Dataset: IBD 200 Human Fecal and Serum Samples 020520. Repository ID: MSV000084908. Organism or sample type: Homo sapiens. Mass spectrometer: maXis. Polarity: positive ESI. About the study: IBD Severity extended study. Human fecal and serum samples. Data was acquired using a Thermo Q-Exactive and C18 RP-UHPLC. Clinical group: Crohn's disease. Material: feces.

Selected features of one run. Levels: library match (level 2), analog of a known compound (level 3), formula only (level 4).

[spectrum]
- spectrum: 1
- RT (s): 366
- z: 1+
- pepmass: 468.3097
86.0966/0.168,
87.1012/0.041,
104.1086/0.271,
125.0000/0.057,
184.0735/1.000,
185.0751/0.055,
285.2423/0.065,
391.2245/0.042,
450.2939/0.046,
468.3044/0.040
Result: Lipid: LPC 14:0 (C22H46NO7P, [M+H]+). The spectrum gives chain length, not branching or attachment site.
Peak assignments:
- m/z 86.0966 C5H12N+
- m/z 125.0000 C2H6O4P+
- m/z 184.0735 C5H15NO4P+
- m/z 285.2423 C17H33O3+
- m/z 391.2245 C19H36O6P+ (C3H11NO lost)
- m/z 468.3044 C22H47NO7P+ (precursor)

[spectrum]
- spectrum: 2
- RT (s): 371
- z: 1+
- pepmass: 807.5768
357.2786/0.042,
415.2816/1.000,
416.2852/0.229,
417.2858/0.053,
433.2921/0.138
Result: Composition C48H80NaO8+; not identified further. Likely class: Steroids and steroid derivatives.
Peak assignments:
- m/z 357.2786 C24H37O2+
- m/z 415.2816 C24H40NaO4+
- m/z 433.2921 C24H42NaO5+

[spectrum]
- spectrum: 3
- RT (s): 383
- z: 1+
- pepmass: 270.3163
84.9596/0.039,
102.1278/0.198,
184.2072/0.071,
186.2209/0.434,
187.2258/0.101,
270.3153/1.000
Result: Composition C18H40N+; not identified further.
Peak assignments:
- m/z 102.1278 C6H16N+
- m/z 184.2072 C12H26N+ (C6H14 lost)
- m/z 186.2209 C12H28N+ (C6H12 lost)
- m/z 270.3153 C18H40N+ (precursor)

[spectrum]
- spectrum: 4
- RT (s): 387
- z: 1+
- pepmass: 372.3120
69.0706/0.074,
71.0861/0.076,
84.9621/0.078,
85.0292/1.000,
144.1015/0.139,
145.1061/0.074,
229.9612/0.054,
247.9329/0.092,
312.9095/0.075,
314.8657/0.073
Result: Composition C21H42NO4+; not identified further.
Peak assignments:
- m/z 69.0706 C5H9+
- m/z 71.0861 C5H11+
- m/z 85.0292 C4H5O2+
- m/z 144.1015 C7H14NO2+

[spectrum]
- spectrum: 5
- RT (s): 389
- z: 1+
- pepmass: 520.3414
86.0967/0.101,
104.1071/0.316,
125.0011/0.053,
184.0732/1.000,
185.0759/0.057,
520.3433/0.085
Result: LPC 18:2, C26H50NO7P, [M+H]+; lysophosphatidylcholine by its class-specific fragments.
Peak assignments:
- m/z 86.0967 C5H12N+
- m/z 104.1071 C5H14NO+
- m/z 184.0732 C5H15NO4P+
- m/z 520.3433 C26H51NO7P+ (precursor)

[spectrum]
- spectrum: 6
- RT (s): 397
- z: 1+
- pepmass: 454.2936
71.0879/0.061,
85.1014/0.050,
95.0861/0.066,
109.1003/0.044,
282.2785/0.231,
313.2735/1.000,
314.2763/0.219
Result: Lipid: LPE 16:0 (C21H44NO7P, [M+H]+).
Peak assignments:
- m/z 85.1014 C6H13+
- m/z 95.0861 C7H11+
- m/z 282.2785 C18H36NO+
- m/z 313.2735 C19H37O3+

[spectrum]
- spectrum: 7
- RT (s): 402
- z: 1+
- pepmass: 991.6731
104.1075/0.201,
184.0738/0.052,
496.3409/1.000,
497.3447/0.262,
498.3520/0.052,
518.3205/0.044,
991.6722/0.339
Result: Composition C48H101N2O14P2+; not identified further. Likely class: Glycerophospholipids.
Peak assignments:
- m/z 104.1075 C5H14NO+
- m/z 184.0738 C5H15NO4P+
- m/z 991.6722 C48H101N2O14P2+ (precursor)

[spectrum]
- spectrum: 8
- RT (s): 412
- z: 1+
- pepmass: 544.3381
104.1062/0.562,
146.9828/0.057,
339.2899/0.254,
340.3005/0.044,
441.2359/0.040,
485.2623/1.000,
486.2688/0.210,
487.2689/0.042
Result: Likely formula C26H52NO7P ([M+Na]+, ion C26H52NNaO7P+).
Peak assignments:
- m/z 104.1062 C5H14NO+
- m/z 146.9828 C2H5NaO4P+
- m/z 339.2899 C21H39O3+
- m/z 340.3005 C24H38N+
- m/z 485.2623 C23H43NaO7P+ (C3H9N lost)

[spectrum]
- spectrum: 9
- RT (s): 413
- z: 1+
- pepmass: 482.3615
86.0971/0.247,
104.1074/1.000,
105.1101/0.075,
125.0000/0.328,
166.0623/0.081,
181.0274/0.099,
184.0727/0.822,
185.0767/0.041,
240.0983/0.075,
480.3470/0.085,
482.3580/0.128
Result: [M+H]+ of LPC O-16:0, C24H52NO6P; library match, given at the level the spectrum supports. The spectrum gives chain length, not branching or attachment site.
Peak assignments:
- m/z 86.0971 C5H12N+
- m/z 104.1074 C5H14NO+
- m/z 125.0000 C2H6O4P+
- m/z 166.0623 C5H13NO3P+
- m/z 184.0727 C5H15NO4P+
- m/z 482.3580 C24H53NO6P+ (precursor)

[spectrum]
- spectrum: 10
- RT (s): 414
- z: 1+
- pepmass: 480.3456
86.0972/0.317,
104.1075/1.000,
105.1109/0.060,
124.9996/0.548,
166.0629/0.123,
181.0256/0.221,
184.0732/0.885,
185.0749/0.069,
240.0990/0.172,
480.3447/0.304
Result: Composition C24H51NO6P+; not identified further. Likely class: Glycerophospholipids.
Peak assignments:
- m/z 86.0972 C5H12N+
- m/z 104.1075 C5H14NO+
- m/z 124.9996 C2H6O4P+
- m/z 166.0629 C5H13NO3P+
- m/z 181.0256 C5H10O5P+
- m/z 184.0732 C5H15NO4P+
- m/z 240.0990 C8H19NO5P+
- m/z 480.3447 C24H51NO6P+ (precursor)

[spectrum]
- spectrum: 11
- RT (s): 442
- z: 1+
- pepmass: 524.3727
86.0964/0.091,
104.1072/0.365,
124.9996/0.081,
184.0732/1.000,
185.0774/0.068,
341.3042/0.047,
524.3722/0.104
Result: [M+H]+ of LPC 18:0, C26H54NO7P (rule-based lipid annotation).
Peak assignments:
- m/z 86.0964 C5H12N+
- m/z 104.1072 C5H14NO+
- m/z 124.9996 C2H6O4P+
- m/z 184.0732 C5H15NO4P+
- m/z 341.3042 C21H41O3+
- m/z 524.3722 C26H55NO7P+ (precursor)

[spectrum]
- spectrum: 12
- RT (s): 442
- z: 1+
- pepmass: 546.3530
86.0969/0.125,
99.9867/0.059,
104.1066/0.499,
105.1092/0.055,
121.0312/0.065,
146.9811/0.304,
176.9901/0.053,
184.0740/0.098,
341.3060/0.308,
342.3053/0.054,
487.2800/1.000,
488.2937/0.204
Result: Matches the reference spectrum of LPC 18:0: C26H54NO7P, ion [M+Na]+.
Peak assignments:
- m/z 104.1066 C5H14NO+
- m/z 146.9811 C2H5NaO4P+
- m/z 341.3060 C21H41O3+
- m/z 487.2800 C23H45NaO7P+ (C3H9N lost)

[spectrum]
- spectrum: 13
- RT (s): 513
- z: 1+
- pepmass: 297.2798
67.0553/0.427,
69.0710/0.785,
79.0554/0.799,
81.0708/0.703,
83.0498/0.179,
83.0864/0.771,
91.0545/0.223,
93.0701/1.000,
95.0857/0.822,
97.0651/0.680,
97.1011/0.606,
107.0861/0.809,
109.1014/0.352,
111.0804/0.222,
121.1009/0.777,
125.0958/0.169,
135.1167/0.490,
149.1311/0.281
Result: Composition C19H37O2+; not identified further.
Peak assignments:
- m/z 67.0553 C5H7+
- m/z 81.0708 C6H9+
- m/z 83.0498 C5H7O+
- m/z 83.0864 C6H11+
- m/z 91.0545 C7H7+
- m/z 93.0701 C7H9+
- m/z 95.0857 C7H11+
- m/z 97.0651 C6H9O+
- m/z 97.1011 C7H13+
- m/z 107.0861 C8H11+
- m/z 109.1014 C8H13+
- m/z 111.0804 C7H11O+
- m/z 121.1009 C9H13+
- m/z 125.0958 C8H13O+
- m/z 135.1167 C10H15+

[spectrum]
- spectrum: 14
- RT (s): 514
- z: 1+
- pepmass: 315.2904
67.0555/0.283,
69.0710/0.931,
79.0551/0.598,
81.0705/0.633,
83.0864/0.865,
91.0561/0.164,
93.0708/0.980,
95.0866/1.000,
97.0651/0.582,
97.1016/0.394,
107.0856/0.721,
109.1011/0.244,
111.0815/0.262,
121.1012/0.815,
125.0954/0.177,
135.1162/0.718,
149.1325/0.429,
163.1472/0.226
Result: Likely formula C19H38O3 ([M+H]+, ion C19H39O3+).
Peak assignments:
- m/z 79.0551 C6H7+
- m/z 81.0705 C6H9+
- m/z 83.0864 C6H11+
- m/z 93.0708 C7H9+
- m/z 95.0866 C7H11+
- m/z 97.0651 C6H9O+
- m/z 97.1016 C7H13+
- m/z 107.0856 C8H11+
- m/z 109.1011 C8H13+
- m/z 111.0815 C7H11O+
- m/z 121.1012 C9H13+
- m/z 125.0954 C8H13O+
- m/z 135.1162 C10H15+
- m/z 149.1325 C11H17+

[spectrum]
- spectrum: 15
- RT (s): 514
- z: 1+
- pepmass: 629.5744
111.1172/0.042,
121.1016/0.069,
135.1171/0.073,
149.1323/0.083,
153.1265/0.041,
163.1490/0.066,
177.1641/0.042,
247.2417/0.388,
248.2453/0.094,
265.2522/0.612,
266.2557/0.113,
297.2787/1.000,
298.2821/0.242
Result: Composition C38H77O6+; not identified further. Likely class: Fatty Acyls.
Peak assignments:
- m/z 111.1172 C8H15+
- m/z 121.1016 C9H13+
- m/z 135.1171 C10H15+
- m/z 149.1323 C11H17+
- m/z 163.1490 C12H19+
- m/z 177.1641 C13H21+
- m/z 247.2417 C18H31+
- m/z 265.2522 C18H33O+
- m/z 297.2787 C19H37O2+

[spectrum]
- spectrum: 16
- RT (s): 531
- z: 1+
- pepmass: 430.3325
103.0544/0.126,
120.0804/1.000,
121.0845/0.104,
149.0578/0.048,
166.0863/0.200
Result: Likely formula C27H43NO3 ([M+H]+, ion C27H44NO3+).
Peak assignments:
- m/z 103.0544 C8H7+
- m/z 120.0804 C8H10N+
- m/z 166.0863 C9H12NO2+

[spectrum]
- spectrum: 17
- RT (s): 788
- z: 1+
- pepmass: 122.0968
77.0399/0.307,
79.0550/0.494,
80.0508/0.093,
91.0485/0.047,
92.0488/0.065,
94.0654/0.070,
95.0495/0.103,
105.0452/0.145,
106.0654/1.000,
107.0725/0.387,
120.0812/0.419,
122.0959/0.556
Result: Composition C8H12N+; not identified further.
Peak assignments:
- m/z 79.0550 C6H7+ (C2H5N lost)
- m/z 92.0488 C6H6N+ (C2H6 lost)
- m/z 94.0654 C6H8N+ (C2H4 lost)
- m/z 106.0654 C7H8N+ (CH4 lost)
- m/z 107.0725 C7H9N+•
- m/z 122.0959 C8H12N+ (precursor)

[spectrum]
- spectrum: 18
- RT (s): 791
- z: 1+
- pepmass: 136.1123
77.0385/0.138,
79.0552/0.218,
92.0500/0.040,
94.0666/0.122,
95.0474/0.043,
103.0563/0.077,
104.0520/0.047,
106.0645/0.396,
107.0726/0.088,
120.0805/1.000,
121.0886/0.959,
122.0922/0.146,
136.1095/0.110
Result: Composition C9H14N+; not identified further.
Peak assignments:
- m/z 77.0385 C6H5+ (C3H9N lost)
- m/z 79.0552 C6H7+ (C3H7N lost)
- m/z 92.0500 C6H6N+ (C3H8 lost)
- m/z 106.0645 C7H8N+ (C2H6 lost)
- m/z 120.0805 C8H10N+ (CH4 lost)
- m/z 121.0886 C8H11N+•
